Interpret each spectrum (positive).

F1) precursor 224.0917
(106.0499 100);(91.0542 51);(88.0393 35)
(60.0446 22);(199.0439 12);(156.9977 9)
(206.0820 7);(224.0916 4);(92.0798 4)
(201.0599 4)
Likely formula C11H13NO4 ([M+H]+, ion C11H14NO4+). Likely class: Carboxylic acids and derivatives. RT = 9.4 min.
Assigned peaks: 224.0916: C11H14NO4+ (precursor) | 206.0820: C11H12NO3+ loss of H2O | 106.0499: C3H8NO3+ | 91.0542: C7H7+ | 88.0393: C3H6NO2+ | 60.0446: C2H6NO+
Possible structures for C11H13NO4 [M+H]+ (probability): phenylacetylserine, O=C(Cc1ccccc1)NC(CO)C(=O)O 0.22 | none of these 0.78

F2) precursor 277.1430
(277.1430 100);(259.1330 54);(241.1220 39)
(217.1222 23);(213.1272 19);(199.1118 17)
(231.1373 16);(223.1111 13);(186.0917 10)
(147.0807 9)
Ion formula C16H21O4+; adduct and structure open. RT = 8.8 min.
Assigned peaks: 277.1430: C16H21O4+ (precursor) | 259.1330: C16H19O3+ loss of H2O | 241.1220: C16H17O2+ loss of 2 H2O | 231.1373: C15H19O2+ loss of CH2O2 | 223.1111: C16H15O+ loss of 3 H2O | 217.1222: C14H17O2+ loss of C2H4O2 | 213.1272: C15H17O+ loss of CH2O2 + H2O | 199.1118: C14H15O+ loss of C2H6O3 | 147.0807: C10H11O+

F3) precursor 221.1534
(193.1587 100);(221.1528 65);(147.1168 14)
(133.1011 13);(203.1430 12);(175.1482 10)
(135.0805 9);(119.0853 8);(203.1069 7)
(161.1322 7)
Ion formula C14H21O2+; adduct and structure open. RT = 9.0 min.
Assigned peaks: 221.1528: C14H21O2+ (precursor) | 203.1430: C14H19O+ loss of H2O | 193.1587: C13H21O+ loss of CO | 175.1482: C13H19+ loss of CH2O2 | 161.1322: C12H17+ loss of C2H4O2 | 147.1168: C11H15+ loss of C3H6O2 | 135.0805: C9H11O+ loss of C5H10O | 133.1011: C10H13+ loss of C4H8O2 | 119.0853: C9H11+

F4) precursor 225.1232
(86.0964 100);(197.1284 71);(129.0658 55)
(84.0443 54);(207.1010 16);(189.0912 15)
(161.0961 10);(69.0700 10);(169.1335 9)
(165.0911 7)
Ion formula C11H17N2O3+; adduct and structure open. RT = 9.3 min.
Assigned peaks: 197.1284: C10H17N2O2+ loss of CO | 169.1335: C9H17N2O+ loss of C2O2 | 165.0911: C10H13O2+ loss of CH4N2O | 129.0658: C5H9N2O2+ loss of C6H8O | 86.0964: C5H12N+ | 84.0443: C4H6NO+ | 69.0700: C5H9+

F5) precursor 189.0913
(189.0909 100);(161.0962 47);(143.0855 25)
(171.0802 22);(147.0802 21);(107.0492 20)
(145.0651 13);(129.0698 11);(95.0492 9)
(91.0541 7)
Ion formula C12H13O2+; adduct and structure open. RT = 8.6 min.
Assigned peaks: 189.0909: C12H13O2+ (precursor) | 171.0802: C12H11O+ loss of H2O | 161.0962: C11H13O+ loss of CO | 147.0802: C10H11O+ loss of C2H2O | 145.0651: C10H9O+ loss of C2H4O | 143.0855: C11H11+ loss of CH2O2 | 129.0698: C10H9+ loss of C2H4O2 | 107.0492: C7H7O+ loss of C5H6O | 95.0492: C6H7O+ loss of C6H6O | 91.0541: C7H7+ loss of C5H6O2

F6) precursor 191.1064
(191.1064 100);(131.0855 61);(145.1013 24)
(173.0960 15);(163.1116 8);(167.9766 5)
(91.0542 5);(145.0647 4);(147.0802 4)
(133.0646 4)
Ion formula C12H15O2+; adduct and structure open. May be an in-source fragment. RT = 8.4 min.
Assigned peaks: 191.1064: C12H15O2+ (precursor) | 173.0960: C12H13O+ loss of H2O | 163.1116: C11H15O+ loss of CO | 147.0802: C10H11O+ loss of C2H4O | 145.1013: C11H13+ loss of CH2O2 | 145.0647: C10H9O+ loss of C2H6O | 133.0646: C9H9O+ loss of C3H6O | 131.0855: C10H11+ loss of C2H4O2 | 91.0542: C7H7+

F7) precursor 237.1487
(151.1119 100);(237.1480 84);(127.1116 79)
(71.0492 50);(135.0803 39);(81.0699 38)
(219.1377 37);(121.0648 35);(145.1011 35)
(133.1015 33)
Ion formula C14H21O3+; adduct and structure open. RT = 8.5 min.
Assigned peaks: 237.1480: C14H21O3+ (precursor) | 219.1377: C14H19O2+ loss of H2O | 151.1119: C10H15O+ loss of C4H6O2 | 145.1011: C11H13+ loss of C3H8O3 | 135.0803: C9H11O+ | 133.1015: C10H13+ | 127.1116: C8H15O+ | 121.0648: C8H9O+ | 81.0699: C6H9+ | 71.0492: C4H7O+

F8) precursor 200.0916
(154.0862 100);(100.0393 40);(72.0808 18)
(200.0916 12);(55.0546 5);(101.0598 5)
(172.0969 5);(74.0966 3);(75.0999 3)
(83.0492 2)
Ion formula C9H14NO4+; adduct and structure open. Likely class: Carboxylic acids and derivatives. RT = 8.7 min.
Assigned peaks: 200.0916: C9H14NO4+ (precursor) | 172.0969: C8H14NO3+ loss of CO | 154.0862: C8H12NO2+ loss of CH2O2 | 101.0598: C5H9O2+ loss of C4H5NO2 | 100.0393: C4H6NO2+ | 72.0808: C4H10N+ | 55.0546: C4H7+
Possible structures (probability): 2-(3-carboxypropanoylamino)-3-methylbutanoic acid, CC(C)C(NC(=O)CCC(=O)O)C(=O)O as [M+H-H2O]+ 0.41 | 2-(2,5-dihydroxypyrrol-1-yl)-3-methylbutanoic acid, CC(C)C(C(=O)O)n1c(O)ccc1O as [M+H]+ 0.03 | none of these 0.56

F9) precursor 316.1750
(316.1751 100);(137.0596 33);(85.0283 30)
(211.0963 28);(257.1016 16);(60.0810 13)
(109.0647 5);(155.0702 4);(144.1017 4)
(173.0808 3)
[M+H]+ of CAR 8:2;O2, C15H25NO6 (rule-based lipid annotation). RT = 8.8 min.
Assigned peaks: 316.1751: C15H26NO6+ (precursor) | 257.1016: C12H17O6+ loss of C3H9N | 211.0963: C11H15O4+ | 173.0808: C8H13O4+ | 155.0702: C8H11O3+ | 144.1017: C7H14NO2+ | 137.0596: C8H9O2+ | 109.0647: C7H9O+ | 85.0283: C4H5O2+ | 60.0810: C3H10N+

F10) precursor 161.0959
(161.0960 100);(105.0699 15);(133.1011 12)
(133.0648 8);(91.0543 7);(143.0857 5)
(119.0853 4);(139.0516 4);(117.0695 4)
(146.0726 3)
Ion formula C11H13O+; adduct and structure open. RT = 8.5 min.
Assigned peaks: 161.0960: C11H13O+ (precursor) | 146.0726: C10H10O+• | 143.0857: C11H11+ loss of H2O | 133.1011: C10H13+ loss of CO | 133.0648: C9H9O+ loss of C2H4 | 119.0853: C9H11+ loss of C2H2O | 117.0695: C9H9+ loss of C2H4O | 105.0699: C8H9+ loss of C3H4O | 91.0543: C7H7+ loss of C4H6O

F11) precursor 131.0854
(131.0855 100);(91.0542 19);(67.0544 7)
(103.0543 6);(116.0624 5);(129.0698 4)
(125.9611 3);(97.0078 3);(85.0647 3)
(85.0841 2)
Ion formula C10H11+; adduct and structure open. RT = 8.8 min.
Assigned peaks: 131.0855: C10H11+ (precursor) | 116.0624: C9H8+• | 103.0543: C8H7+ loss of C2H4 | 91.0542: C7H7+ loss of C3H4 | 67.0544: C5H7+ loss of C5H4

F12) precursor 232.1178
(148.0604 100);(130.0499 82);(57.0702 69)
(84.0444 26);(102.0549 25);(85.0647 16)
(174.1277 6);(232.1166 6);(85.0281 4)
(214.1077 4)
Likely formula C10H17NO5 ([M+H]+, ion C10H18NO5+). Likely class: Carboxylic acids and derivatives. RT = 9.0 min.
Assigned peaks: 232.1166: C10H18NO5+ (precursor) | 148.0604: C5H10NO4+ loss of C5H8O | 130.0499: C5H8NO3+ | 102.0549: C4H8NO2+ | 85.0647: C5H9O+ | 85.0281: C4H5O2+ | 84.0444: C4H6NO+ | 57.0702: C4H9+
Possible structures for C10H17NO5 [M+H]+ (probability): CC(C)CC(=O)NC(CCC(=O)O)C(=O)O 0.32 | Glu-C5:0, CCCCC(=O)NC(CCC(=O)O)C(=O)O (in silico) 0.03 | none of these 0.65

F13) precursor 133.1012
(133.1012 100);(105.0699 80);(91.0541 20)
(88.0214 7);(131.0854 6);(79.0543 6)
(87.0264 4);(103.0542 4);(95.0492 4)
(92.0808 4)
Ion formula C10H13+; adduct and structure open. RT = 8.7 min.
Assigned peaks: 133.1012: C10H13+ (precursor) | 105.0699: C8H9+ loss of C2H4 | 103.0542: C8H7+ loss of C2H6 | 91.0541: C7H7+ loss of C3H6 | 79.0543: C6H7+ loss of C4H6

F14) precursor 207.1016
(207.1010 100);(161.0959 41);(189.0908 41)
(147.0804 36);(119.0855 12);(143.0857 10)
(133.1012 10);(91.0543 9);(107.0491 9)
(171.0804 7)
Ion formula C12H15O3+; adduct and structure open. RT = 9.0 min.
Assigned peaks: 207.1010: C12H15O3+ (precursor) | 189.0908: C12H13O2+ loss of H2O | 171.0804: C12H11O+ loss of 2 H2O | 161.0959: C11H13O+ loss of CH2O2 | 147.0804: C10H11O+ loss of C2H4O2 | 143.0857: C11H11+ loss of CH2O2 + H2O | 133.1012: C10H13+ loss of C2H2O3 | 119.0855: C9H11+ loss of C3H4O3 | 107.0491: C7H7O+ | 91.0543: C7H7+

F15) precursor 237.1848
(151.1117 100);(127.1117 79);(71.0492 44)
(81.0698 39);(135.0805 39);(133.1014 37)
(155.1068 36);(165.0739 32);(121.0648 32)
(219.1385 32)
Ion formula C15H25O2+; adduct and structure open. RT = 8.5 min.
Assigned peaks: 155.1068: C9H15O2+ loss of C6H10 | 151.1117: C10H15O+ loss of C5H10O | 135.0805: C9H11O+ | 133.1014: C10H13+ | 127.1117: C8H15O+ | 121.0648: C8H9O+ | 81.0698: C6H9+ | 71.0492: C4H7O+

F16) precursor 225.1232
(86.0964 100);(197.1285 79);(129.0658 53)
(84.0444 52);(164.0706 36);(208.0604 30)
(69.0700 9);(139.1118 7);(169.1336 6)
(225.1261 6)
Ion formula C11H17N2O3+; adduct and structure open. May be an in-source fragment. RT = 8.7 min.
Assigned peaks: 197.1285: C10H17N2O2+ loss of CO | 169.1336: C9H17N2O+ loss of C2O2 | 164.0706: C9H10NO2+ loss of C2H7NO | 139.1118: C9H15O+ loss of C2H2N2O2 | 129.0658: C5H9N2O2+ loss of C6H8O | 86.0964: C5H12N+ | 84.0444: C4H6NO+ | 69.0700: C5H9+

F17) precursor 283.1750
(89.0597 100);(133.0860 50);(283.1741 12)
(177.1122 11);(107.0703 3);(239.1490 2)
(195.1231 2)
Putatively Hexaethylene glycol (C12H26O7, [M+H]+): OCCOCCOCCOCCOCCOCCO A positional isomer or stereoisomer could give the same spectrum. Class: Organic oxygen compounds > Organooxygen compounds. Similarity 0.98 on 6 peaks. RT = 8.5 min.
Assigned peaks: 283.1741: C12H27O7+ (precursor) | 239.1490: C10H23O6+ loss of C2H4O | 195.1231: C8H19O5+ loss of C4H8O2 | 177.1122: C8H17O4+ | 133.0860: C6H13O3+ | 89.0597: C4H9O2+

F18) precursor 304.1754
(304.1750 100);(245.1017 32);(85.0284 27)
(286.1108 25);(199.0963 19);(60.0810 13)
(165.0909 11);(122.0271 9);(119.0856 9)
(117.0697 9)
Level 3: CAR 7:1;O2 | C14H25NO6 | [M+H]+. Only the carbons, unsaturation and extra oxygens of the chain are known. RT = 8.6 min.
Assigned peaks: 304.1750: C14H26NO6+ (precursor) | 245.1017: C11H17O6+ loss of C3H9N | 199.0963: C10H15O4+ | 165.0909: C10H13O2+ | 119.0856: C9H11+ | 117.0697: C9H9+ | 85.0284: C4H5O2+ | 60.0810: C3H10N+

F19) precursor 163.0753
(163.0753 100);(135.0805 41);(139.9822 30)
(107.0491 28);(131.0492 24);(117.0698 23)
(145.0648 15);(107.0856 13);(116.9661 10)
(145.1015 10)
Ion formula C10H11O2+; adduct and structure open. RT = 9.1 min.
Assigned peaks: 163.0753: C10H11O2+ (precursor) | 145.0648: C10H9O+ loss of H2O | 135.0805: C9H11O+ loss of CO | 131.0492: C9H7O+ loss of CH4O | 117.0698: C9H9+ loss of CH2O2 | 107.0856: C8H11+ loss of C2O2 | 107.0491: C7H7O+ loss of C3H4O

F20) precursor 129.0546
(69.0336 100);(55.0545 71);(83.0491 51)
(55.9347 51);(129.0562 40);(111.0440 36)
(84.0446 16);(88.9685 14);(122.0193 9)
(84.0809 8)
Ion formula C6H9O3+; adduct and structure open. May be an in-source fragment. RT = 8.4 min.
Assigned peaks: 111.0440: C6H7O2+ loss of H2O | 83.0491: C5H7O+ loss of CH2O2 | 69.0336: C4H5O+ loss of C2H4O2 | 55.0545: C4H7+ loss of C2H2O3

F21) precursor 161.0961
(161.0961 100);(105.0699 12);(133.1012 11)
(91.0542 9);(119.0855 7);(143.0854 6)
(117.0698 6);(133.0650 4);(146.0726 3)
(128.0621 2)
Ion formula C11H13O+; adduct and structure open. RT = 9.1 min.
Assigned peaks: 161.0961: C11H13O+ (precursor) | 146.0726: C10H10O+• | 143.0854: C11H11+ loss of H2O | 133.1012: C10H13+ loss of CO | 133.0650: C9H9O+ loss of C2H4 | 128.0621: C10H8+• | 119.0855: C9H11+ loss of C2H2O | 117.0698: C9H9+ loss of C2H4O | 105.0699: C8H9+ loss of C3H4O | 91.0542: C7H7+ loss of C4H6O

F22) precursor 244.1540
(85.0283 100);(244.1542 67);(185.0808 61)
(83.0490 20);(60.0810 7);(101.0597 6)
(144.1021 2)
C12H22NO4, seen as [M]+: CAR 5:1. Double-bond position and branching are not determined. Class: acylcarnitine. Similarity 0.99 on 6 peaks. RT = 8.8 min.
Assigned peaks: 244.1542: C12H22NO4+ (precursor) | 185.0808: C9H13O4+ loss of C3H9N | 144.1021: C7H14NO2+ | 101.0597: C5H9O2+ | 85.0283: C4H5O2+ | 83.0490: C5H7O+ | 60.0810: C3H10N+

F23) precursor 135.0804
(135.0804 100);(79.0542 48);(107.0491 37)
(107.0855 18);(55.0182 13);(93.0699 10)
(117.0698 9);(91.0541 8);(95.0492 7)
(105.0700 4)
Ion formula C9H11O+; adduct and structure open. RT = 8.5 min.
Assigned peaks: 135.0804: C9H11O+ (precursor) | 117.0698: C9H9+ loss of H2O | 107.0855: C8H11+ loss of CO | 107.0491: C7H7O+ loss of C2H4 | 105.0700: C8H9+ loss of CH2O | 95.0492: C6H7O+ loss of C3H4 | 93.0699: C7H9+ loss of C2H2O | 91.0541: C7H7+ loss of C2H4O | 79.0542: C6H7+ loss of C3H4O | 55.0182: C3H3O+ loss of C6H8

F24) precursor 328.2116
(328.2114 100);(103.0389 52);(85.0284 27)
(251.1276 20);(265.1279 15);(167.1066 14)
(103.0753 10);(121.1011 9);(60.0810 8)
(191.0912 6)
acylcarnitine; CAR 10:2;O; C17H29NO5; [M+H]+. Only the carbons, unsaturation and extra oxygens of the chain are known. RT = 8.7 min.
Assigned peaks: 328.2114: C17H30NO5+ (precursor) | 251.1276: C14H19O4+ loss of C3H11NO | 191.0912: C8H15O5+ | 167.1066: C10H15O2+ | 121.1011: C9H13+ | 103.0753: C5H11O2+ | 103.0389: C4H7O3+ | 85.0284: C4H5O2+ | 60.0810: C3H10N+

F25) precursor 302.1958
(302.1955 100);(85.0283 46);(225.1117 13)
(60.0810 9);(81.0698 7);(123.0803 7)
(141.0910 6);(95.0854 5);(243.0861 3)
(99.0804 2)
acylcarnitine; CAR 8:1;O; C15H27NO5; [M+H]+. The places of the oxygens and of any double bond are not determined. RT = 8.4 min.
Assigned peaks: 302.1955: C15H28NO5+ (precursor) | 225.1117: C12H17O4+ loss of C3H11NO | 141.0910: C8H13O2+ | 123.0803: C8H11O+ | 99.0804: C6H11O+ | 95.0854: C7H11+ | 85.0283: C4H5O2+ | 81.0698: C6H9+ | 60.0810: C3H10N+

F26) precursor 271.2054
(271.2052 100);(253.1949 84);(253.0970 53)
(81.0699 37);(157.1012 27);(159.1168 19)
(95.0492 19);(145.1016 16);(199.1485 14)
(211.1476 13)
Ion formula C19H27O+; adduct and structure open. Likely class: Steroids and steroid derivatives. RT = 9.1 min.
Assigned peaks: 271.2052: C19H27O+ (precursor) | 253.1949: C19H25+ loss of H2O | 211.1476: C16H19+ loss of C3H8O | 199.1485: C15H19+ loss of C4H8O | 159.1168: C12H15+ | 157.1012: C12H13+ | 145.1016: C11H13+ | 95.0492: C6H7O+ | 81.0699: C6H9+

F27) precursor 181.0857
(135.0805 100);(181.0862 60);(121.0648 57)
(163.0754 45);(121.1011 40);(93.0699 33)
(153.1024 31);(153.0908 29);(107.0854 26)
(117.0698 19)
Ion formula C10H13O3+; adduct and structure open. RT = 9.1 min.
Assigned peaks: 181.0862: C10H13O3+ (precursor) | 163.0754: C10H11O2+ loss of H2O | 153.0908: C9H13O2+ loss of CO | 135.0805: C9H11O+ loss of CH2O2 | 121.0648: C8H9O+ loss of C2H4O2 | 117.0698: C9H9+ loss of CH2O2 + H2O | 107.0854: C8H11+ loss of C2H2O3 | 93.0699: C7H9+ loss of C3H4O3

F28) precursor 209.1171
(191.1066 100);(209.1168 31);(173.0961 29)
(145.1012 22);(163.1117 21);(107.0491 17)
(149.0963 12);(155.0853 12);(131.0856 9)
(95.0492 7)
Ion formula C12H17O3+; adduct and structure open. RT = 8.8 min.
Assigned peaks: 209.1168: C12H17O3+ (precursor) | 191.1066: C12H15O2+ loss of H2O | 173.0961: C12H13O+ loss of 2 H2O | 163.1117: C11H15O+ loss of CH2O2 | 155.0853: C12H11+ loss of 3 H2O | 149.0963: C10H13O+ loss of C2H4O2 | 145.1012: C11H13+ loss of CH2O2 + H2O | 131.0856: C10H11+ loss of C2H6O3 | 107.0491: C7H7O+ | 95.0492: C6H7O+

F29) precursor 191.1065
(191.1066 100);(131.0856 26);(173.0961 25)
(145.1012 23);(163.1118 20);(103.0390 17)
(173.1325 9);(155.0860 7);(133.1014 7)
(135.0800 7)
Ion formula C12H15O2+; adduct and structure open. RT = 9.2 min.
Assigned peaks: 191.1066: C12H15O2+ (precursor) | 173.0961: C12H13O+ loss of H2O | 163.1118: C11H15O+ loss of CO | 155.0860: C12H11+ loss of 2 H2O | 145.1012: C11H13+ loss of CH2O2 | 135.0800: C9H11O+ loss of C3H4O | 133.1014: C10H13+ loss of C2H2O2 | 131.0856: C10H11+ loss of C2H4O2

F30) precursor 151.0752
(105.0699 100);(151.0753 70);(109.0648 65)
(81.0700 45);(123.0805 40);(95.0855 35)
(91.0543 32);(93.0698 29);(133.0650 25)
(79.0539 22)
Ion formula C9H11O2+; adduct and structure open. RT = 8.6 min.
Assigned peaks: 151.0753: C9H11O2+ (precursor) | 133.0650: C9H9O+ loss of H2O | 123.0805: C8H11O+ loss of CO | 109.0648: C7H9O+ loss of C2H2O | 105.0699: C8H9+ loss of CH2O2 | 95.0855: C7H11+ loss of C2O2 | 93.0698: C7H9+ loss of C2H2O2 | 91.0543: C7H7+ loss of C2H4O2 | 81.0700: C6H9+ loss of C3H2O2 | 79.0539: C6H7+ loss of C3H4O2

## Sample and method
Sample origin: Homo sapiens
Run details: method: LC-MS/MS positive, data-dependent MS2 setting IE1; material: meconium
Project: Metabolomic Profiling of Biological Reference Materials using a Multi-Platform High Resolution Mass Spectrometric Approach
